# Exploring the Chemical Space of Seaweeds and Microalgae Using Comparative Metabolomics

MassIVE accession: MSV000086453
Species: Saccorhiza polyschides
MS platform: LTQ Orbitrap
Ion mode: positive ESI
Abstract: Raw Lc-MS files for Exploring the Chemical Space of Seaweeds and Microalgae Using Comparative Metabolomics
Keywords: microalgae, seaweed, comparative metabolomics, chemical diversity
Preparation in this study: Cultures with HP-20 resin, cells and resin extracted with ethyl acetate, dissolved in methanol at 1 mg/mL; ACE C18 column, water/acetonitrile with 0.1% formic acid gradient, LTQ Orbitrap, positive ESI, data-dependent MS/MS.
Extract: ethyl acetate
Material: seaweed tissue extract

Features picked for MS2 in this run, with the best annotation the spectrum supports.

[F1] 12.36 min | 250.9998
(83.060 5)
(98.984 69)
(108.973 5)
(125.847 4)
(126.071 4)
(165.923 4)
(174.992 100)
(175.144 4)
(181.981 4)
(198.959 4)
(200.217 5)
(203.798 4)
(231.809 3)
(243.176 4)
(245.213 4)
The ion is C6H14Cl2O4P+. Possibly formed in the source. Estimated probability 0.97.

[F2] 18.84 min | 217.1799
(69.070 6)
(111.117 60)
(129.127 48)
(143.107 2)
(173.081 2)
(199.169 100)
Likely formula C12H24O3 ([M+H]+, ion C12H25O3+). Estimated probability 0.99.
Possible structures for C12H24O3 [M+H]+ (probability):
- CC(C)C(=O)OCC(C)(C)C(O)C(C)C: 0.10
- 3-hydroxy-2,4,4-trimethylpentyl 2-methylpropanoate, CC(C)C(=O)OCC(C)C(O)C(C)(C)C: 0.03
- other: 0.87
Peak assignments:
- 69.070: C5H9+
- 111.117: C8H15+
- 129.127: C8H17O+ (C4H8O2 lost)
- 199.169: C12H23O2+ (H2O lost)

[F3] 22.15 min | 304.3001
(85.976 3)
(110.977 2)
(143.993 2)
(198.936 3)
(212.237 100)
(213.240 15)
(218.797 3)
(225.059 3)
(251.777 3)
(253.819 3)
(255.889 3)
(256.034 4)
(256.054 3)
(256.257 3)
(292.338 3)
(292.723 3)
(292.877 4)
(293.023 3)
The ion is C21H38N+. Estimated probability 0.95.
Peak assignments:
- 212.237: C14H30N+ (C7H8 lost)

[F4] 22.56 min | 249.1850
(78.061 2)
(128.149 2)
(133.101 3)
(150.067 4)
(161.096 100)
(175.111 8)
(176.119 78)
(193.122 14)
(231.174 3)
The ion is C16H25O2+. Estimated probability 0.96.
Peak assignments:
- 161.096: C11H13O+ (C5H12O lost)
- 175.111: C12H15O+ (C4H10O lost)
- 176.119: C12H16O+•
- 193.122: C12H17O2+ (C4H8 lost)

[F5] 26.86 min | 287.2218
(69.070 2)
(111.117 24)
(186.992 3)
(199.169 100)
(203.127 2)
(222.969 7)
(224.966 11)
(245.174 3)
Likely formula C16H30O4 ([M+H]+, ion C16H31O4+). Estimated probability 1.00.
Possible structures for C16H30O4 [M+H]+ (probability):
- 2,2,4-Trimethyl-1,3-pentadienol diisobutyrate, CC(C)C(=O)OCC(C)(C)C(OC(=O)C(C)C)C(C)C: 0.19
- CCCOC(=O)C(C)(C)CCC(C)(C)C(=O)OCCC (in silico): 0.04
- dipropyl 2-(2-methylpropyl)-2-propan-2-ylpropanedioate, CCCOC(=O)C(CC(C)C)(C(=O)OCCC)C(C)C: 0.03
- other: 0.74
Peak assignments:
- 111.117: C8H15+
- 199.169: C12H23O2+ (C4H8O2 lost)

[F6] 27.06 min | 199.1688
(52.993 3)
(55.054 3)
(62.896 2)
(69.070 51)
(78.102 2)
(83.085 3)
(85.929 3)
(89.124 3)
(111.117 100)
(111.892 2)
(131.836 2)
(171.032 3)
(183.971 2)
The ion is C12H23O2+. Estimated probability 1.00.
Peak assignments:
- 69.070: C5H9+
- 111.117: C8H15+ (C4H8O2 lost)

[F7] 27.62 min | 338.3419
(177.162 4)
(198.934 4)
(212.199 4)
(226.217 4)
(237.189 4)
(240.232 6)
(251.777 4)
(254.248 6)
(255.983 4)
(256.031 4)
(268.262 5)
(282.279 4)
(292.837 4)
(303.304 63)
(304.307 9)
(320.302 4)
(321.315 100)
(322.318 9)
The ion is C22H44NO+. Estimated probability 0.99.
Peak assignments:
- 226.217: C14H28NO+
- 240.232: C15H30NO+ (C7H14 lost)
- 254.248: C16H32NO+ (C6H12 lost)
- 282.279: C18H36NO+ (C4H8 lost)
- 303.304: C22H39+ (H2O + NH3 lost)
- 321.315: C22H41O+ (NH3 lost)

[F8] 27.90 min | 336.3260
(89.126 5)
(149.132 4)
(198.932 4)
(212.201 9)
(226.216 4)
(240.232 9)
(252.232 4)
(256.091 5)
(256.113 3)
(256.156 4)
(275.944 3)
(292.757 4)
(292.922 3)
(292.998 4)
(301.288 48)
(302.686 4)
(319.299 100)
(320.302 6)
The ion is C22H42NO+. Estimated probability 0.97.
Peak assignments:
- 212.201: C13H26NO+
- 226.216: C14H28NO+
- 240.232: C15H30NO+ (C7H12 lost)
- 301.288: C22H37+ (H2O + NH3 lost)
- 319.299: C22H39O+ (NH3 lost)

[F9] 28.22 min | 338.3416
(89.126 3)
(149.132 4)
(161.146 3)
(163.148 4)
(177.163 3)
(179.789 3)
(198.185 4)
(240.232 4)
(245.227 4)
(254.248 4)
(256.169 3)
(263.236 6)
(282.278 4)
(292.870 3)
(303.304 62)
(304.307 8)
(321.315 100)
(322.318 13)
The ion is C22H44NO+. Estimated probability 1.00.
Peak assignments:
- 198.185: C12H24NO+
- 254.248: C16H32NO+ (C6H12 lost)
- 303.304: C22H39+ (H2O + NH3 lost)
- 321.315: C22H41O+ (NH3 lost)

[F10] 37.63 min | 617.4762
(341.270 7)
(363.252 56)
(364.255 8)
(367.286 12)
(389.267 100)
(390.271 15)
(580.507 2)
Likely formula C36H66O6 ([M+Na]+, ion C36H66NaO6+). Estimated probability 0.99.
Peak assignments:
- 363.252: C20H36NaO4+
- 389.267: C22H38NaO4+

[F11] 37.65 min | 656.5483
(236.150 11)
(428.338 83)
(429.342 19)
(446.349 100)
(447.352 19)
Tentative composition C38H74NO7+.
Peak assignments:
- 236.150: C10H22NO5+
- 428.338: C24H46NO5+
- 446.349: C24H48NO6+

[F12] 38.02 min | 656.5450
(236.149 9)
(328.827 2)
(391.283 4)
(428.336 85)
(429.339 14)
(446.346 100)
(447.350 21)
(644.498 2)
Tentative composition C38H74NO7+.
Peak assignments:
- 236.149: C10H22NO5+
- 428.336: C24H46NO5+
- 446.346: C24H48NO6+
